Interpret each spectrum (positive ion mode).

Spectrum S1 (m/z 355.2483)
**Main peaks (>20%)** 109.1014 [C8H13+], 127.1119 [C8H15O+], 133.1015, 151.1122 [C10H15O+], 169.1223 [C10H17O2+]
**Other peaks (<20%)** 67.0546 [C5H7+], 81.0703 [C6H9+], 107.0857 [C8H11+], 123.1172 [C9H15+], 187.1329 [C10H19O3+]
Best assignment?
Ion formula probably C20H35O5+. Elutes at 9.4 min.

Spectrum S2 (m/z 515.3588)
**Main peaks (>20%)** 109.1014 [C8H13+], 127.1119 [C8H15O+], 133.1013, 151.1121 [C10H15O+], 169.1227 [C10H17O2+], 187.1332 [C10H19O3+], 515.3596 [C28H51O8+ (precursor)]
**Other peaks (<20%)** 67.0547 [C5H7+], 107.0858 [C8H11+], 123.1169 [C9H15+]
Which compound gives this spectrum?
Formula C28H50O8 ([M+H]+), rings plus double bonds: 4. No structure assigned. Elutes at 9.6 min.

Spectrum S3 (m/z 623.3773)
**Main peaks (>20%)** 455.2623 [C22H40NaO8+], 623.3771 [C32H56NaO10+ (precursor)]
**Other peaks (<20%)** 84.1183, 91.9131, 133.1016, 148.1780, 191.1054 [C10H16NaO2+], 269.1364 [C12H22NaO5+], 377.2298 [C20H34NaO5+], 395.2441 [C22H35O6+]
Best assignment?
C32H56NaO10+; most likely C32H56O10 as [M+Na]+. No structure assigned. Elutes at 9.9 min.

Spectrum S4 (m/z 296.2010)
**Main peaks (>20%)** 240.1386 [C16H18NO+], 296.2009 [C20H26NO+ (precursor)]
**Other peaks (<20%)** 57.0704 [C4H9+], 108.0446 [C6H6NO+], 119.0858 [C9H11+], 120.0446 [C7H6NO+], 134.0602 [C8H8NO+], 164.1073 [C10H14NO+], 176.1073 [C11H14NO+], 190.1228 [C12H16NO+]
Identity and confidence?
Ion formula C20H26NO+; adduct and structure open. Elutes at 10.0 min.

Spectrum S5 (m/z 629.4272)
**Main peaks (>20%)** 109.1013 [C8H13+], 127.1119 [C8H15O+], 133.1013, 151.1120 [C10H15O+], 169.1226 [C10H17O2+], 187.1331 [C10H19O3+]
**Other peaks (<20%)** 67.0547 [C5H7+], 107.0857 [C8H11+], 355.2484 [C20H35O5+], 629.4266 [C34H61O10+ (precursor)]
What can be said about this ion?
Ion formula C34H61O10+; adduct and structure open. Elutes at 10.0 min.

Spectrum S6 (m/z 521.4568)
**Main peaks (>20%)** 57.0704 [C4H9+], 81.0701 [C6H9+], 95.0857 [C7H11+], 521.4567 [C33H61O4+ (precursor)]
**Other peaks (<20%)** 67.0547 [C5H7+], 69.0703 [C5H9+], 71.0859 [C5H11+], 83.0858 [C6H11+], 109.1013 [C8H13+], 121.1013 [C9H13+]
What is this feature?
Ion formula C33H61O4+; adduct and structure open. Elutes at 10.1 min.

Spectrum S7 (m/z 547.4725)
**Main peaks (>20%)** 67.0547 [C5H7+], 69.0703 [C5H9+], 81.0701 [C6H9+], 95.0857 [C7H11+], 547.4725 [C35H63O4+ (precursor)]
**Other peaks (<20%)** 83.0858 [C6H11+], 97.1013 [C7H13+], 109.1013 [C8H13+], 121.1013 [C9H13+], 135.1170 [C10H15+]
What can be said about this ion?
Ion formula C35H63O4+; adduct and structure open. Elutes at 10.2 min.

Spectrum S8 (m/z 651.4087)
**Main peaks (>20%)** 297.1672 [C14H26NaO5+], 651.4081 [C34H60NaO10+ (precursor)]
**Other peaks (<20%)** 119.8818, 191.1046 [C10H16NaO2+], 216.2666, 377.2303 [C20H34NaO5+], 385.7619, 395.2397, 483.2956 [C26H43O8+], 563.3586 [C32H51O8+]
What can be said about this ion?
C34H60NaO10+; most likely C34H60O10 as [M+Na]+. No structure assigned. Elutes at 10.3 min.

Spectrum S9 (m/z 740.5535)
**Main peaks (>20%)** 89.0601 [C4H9O2+], 195.0031, 309.2787 [C20H37O2+]
**Other peaks (<20%)** 69.0703, 97.1009, 133.0862, 180.0505, 555.9847, 664.8265, 740.5564 [C38H78NO12+ (precursor)]
Identity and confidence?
C38H78NO12+; most likely C38H74O12 as [M+NH4]+. No structure assigned. Elutes at 10.4 min.
Possible structures for C38H74O12 [M+NH4]+ (probability): CCCCCCCCC=CCCCCCCCC(=O)OCCOCCOCCOCCOCCOCCOCCOCCOCCOCCO (in silico) 0.22 | other 0.78

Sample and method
Organisms in the study include: Phaeomoniella chlamydospora, Phaeoacremonium aleophilum, Eutypa lata
Mass spectrometer: Q Exactive
Material: fungal culture extract
Study: Fungal Siderophores
Tags: Wine, Fungus, Siderophore
Accession: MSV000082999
